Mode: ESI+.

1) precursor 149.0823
67.029 999 <C3H3N2+>; 149.082 398 <C7H9N4+ (precursor)>; 108.068 156 <C6H8N2+•>; 122.071 134 <C6H8N3+>; 107.060 115 <C6H7N2+>; 109.077 52 <C6H9N2+>; 140.082 42; 108.057 37; 68.050 36; 66.034 33; 105.034 31; 68.033 30
Result: Composition C7H9N4+; not identified further. Confidence 1.00. Eluted at 693 s.

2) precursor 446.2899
214.107 999 <C10H16NO4+>; 161.133 848 <C12H17+>; 428.279 402 <C26H38NO4+>; 410.269 306 <C26H36NO3+>; 105.070 276 <C8H9+>; 446.289 229 <C26H40NO5+ (precursor)>; 170.118 220 <C9H16NO2+>; 186.113 219 <C9H16NO3+>; 119.086 170 <C9H11+>; 261.184 155 <C17H25O2+>; 356.222 155 <C22H30NO3+>; 189.127 150 <C13H17O+>; 243.175 148 <C17H23O+>; 215.180 143 <C16H23+>
Result: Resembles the [M+H]+ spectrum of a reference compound (CCC(C)c1c(O)c(C(=O)C2C3C(C)CC(C)CC3C=CC2C2(C)OC2C)c(O)n1C, m/z 430.2952); the precursor differs by +O. Ion C26H40NO5+, neutral C26H39NO5. The formula is firmer than the structure. Eluted at 693 s.

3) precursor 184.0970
184.097 999 <C9H14NO3+ (precursor)>; 139.075 334 <C8H11O2+>; 125.060 237 <C7H9O2+>; 166.086 223 <C9H12NO2+>; 167.070 213 <C9H11O3+>; 142.159 79; 142.050 69 <C6H8NO3+>; 141.984 66; 142.086 59 <C7H12NO2+>; 157.086 57 <C8H13O3+>; 101.035 44; 97.065 39 <C6H9O+>; 116.972 35; 117.980 35
Result: Composition C9H14NO3+; not identified further. Confidence 0.99. Eluted at 693 s.
Chance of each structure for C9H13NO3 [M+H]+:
3-Aipta, CC(=O)C1=C(O)C(C(C)C)NC1=O: 0.10
none of these: 0.90

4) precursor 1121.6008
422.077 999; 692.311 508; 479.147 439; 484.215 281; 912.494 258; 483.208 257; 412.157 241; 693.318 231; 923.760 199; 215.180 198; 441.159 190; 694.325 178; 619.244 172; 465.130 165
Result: No confident match or formula. Eluted at 694 s.

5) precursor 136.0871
136.087 999 <C7H10N3+ (precursor)>; 95.060 231 <C5H7N2+>; 109.076 230 <C6H9N2+>; 96.068 174; 68.050 103 <C4H6N+>; 96.056 54 <C4H6N3+>; 127.039 45; 110.071 40 <C5H8N3+>; 134.071 40; 93.045 40 <C5H5N2+>; 54.034 38 <C3H4N+>; 119.060 35 <C7H7N2+>; 79.054 26 <C6H7+>; 109.028 25
Result: Composition C7H10N3+; not identified further. Confidence 1.00. Eluted at 693 s.

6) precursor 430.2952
214.107 999 <C10H16NO4+>; 412.285 841 <C26H38NO3+>; 170.118 290 <C9H16NO2+ from *c1c(O)c(C(C)CC)n(C)c1O>; 182.118 255 <C10H16NO2+>; 394.274 173 <C26H36NO2+>; 413.288 167; 430.295 137 <C26H40NO4+ (precursor)>; 358.238 119 <C22H32NO3+ from *C1C=CC2CC(C)CC(C)C2C1C(=O)c1c(O)c(C(C)CC)n(C)c1O>; 340.227 110 <C22H30NO2+>; 161.133 99 <C12H17+>; 196.097 77 <C10H14NO3+ from *C(=O)c1c(O)c(C(C)CC)n(C)c1O>; 215.111 72; 316.227 68 <C20H30NO2+>; 163.148 62 <C12H19+>
Result: C26H39NO4, [M+H]+, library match (level 2). SMILES CCC(C)c1c(O)c(C(=O)C2C3C(C)CC(C)CC3C=CC2C2(C)OC2C)c(O)n1C No standard was run, so an isomer is possible. Eluted at 695 s.

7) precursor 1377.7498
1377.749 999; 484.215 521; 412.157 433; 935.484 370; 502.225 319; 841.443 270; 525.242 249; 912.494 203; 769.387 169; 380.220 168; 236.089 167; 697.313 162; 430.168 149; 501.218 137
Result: Unknown. Eluted at 694 s.

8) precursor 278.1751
278.175 999 <C16H24NO3+ (precursor)>; 140.034 165 <C6H6NO3+>; 154.050 59 <C7H8NO3+>; 208.097 40 <C11H14NO3+>; 182.081 36 <C9H12NO3+>; 97.101 26 <C7H13+>; 168.066 18 <C8H10NO3+>; 95.085 13 <C7H11+>; 81.070 11 <C6H9+>; 69.070 9 <C5H9+>; 67.054 9 <C5H7+>; 194.081 8 <C10H12NO3+>; 180.065 7 <C9H10NO3+>; 109.101 7 <C8H13+>
Result: Likely formula C16H23NO3 ([M+H]+, ion C16H24NO3+). Confidence 0.91. Eluted at 692 s.
Chance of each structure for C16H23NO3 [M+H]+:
Cordypyridone B, C=CC1(C)CC(C)CC(C)C1c1c(O)ccn(O)c1=O: 0.33
CC1CC(C)C2c3c(ccn(O)c3=O)OC(C)C2(C)C1: 0.16
C=CCC1CC(C)CC(C)C1c1c(O)ccn(O)c1=O: 0.12
Hypocrellutin A, CC1CC(C)C2c3c(ccn(O)c3=O)OC(C)(C1)C2C: 0.10
none of these: 0.29

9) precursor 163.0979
122.071 999 <C6H8N3+>; 163.098 917 <C8H11N4+ (precursor)>; 123.079 536 <C6H9N3+•>; 82.053 529; 81.045 485 <C4H5N2+>; 54.034 405 <C3H4N+>; 136.087 335 <C7H10N3+>; 140.082 181; 121.064 99; 95.060 97 <C5H7N2+>; 123.044 64; 120.056 35; 80.037 33
Result: Composition C8H11N4+; not identified further. Confidence 1.00. Eluted at 692 s.

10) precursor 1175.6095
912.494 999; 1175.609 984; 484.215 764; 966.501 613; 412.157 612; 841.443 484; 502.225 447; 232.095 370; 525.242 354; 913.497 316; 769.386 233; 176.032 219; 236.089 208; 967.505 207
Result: No confident match or formula. Eluted at 695 s.

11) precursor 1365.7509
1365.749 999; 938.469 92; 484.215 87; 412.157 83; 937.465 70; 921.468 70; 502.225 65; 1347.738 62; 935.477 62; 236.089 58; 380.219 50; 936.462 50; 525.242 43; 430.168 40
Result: Unassigned. Eluted at 696 s.

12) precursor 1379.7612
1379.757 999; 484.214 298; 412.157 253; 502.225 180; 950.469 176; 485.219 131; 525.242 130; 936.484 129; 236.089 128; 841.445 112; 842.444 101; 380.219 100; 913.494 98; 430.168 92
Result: No confident match or formula. Eluted at 692 s.

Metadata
Sample origin: Alternaria
Mass spectrometer: Q Exactive
Study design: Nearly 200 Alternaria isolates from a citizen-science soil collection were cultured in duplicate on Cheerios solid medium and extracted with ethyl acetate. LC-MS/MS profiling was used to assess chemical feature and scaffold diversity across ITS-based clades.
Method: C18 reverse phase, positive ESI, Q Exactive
Time: 3 weeks
Extract: ethyl acetate
Material: fungal culture extract
Title: Chemical and Genetic Fungal Diversity
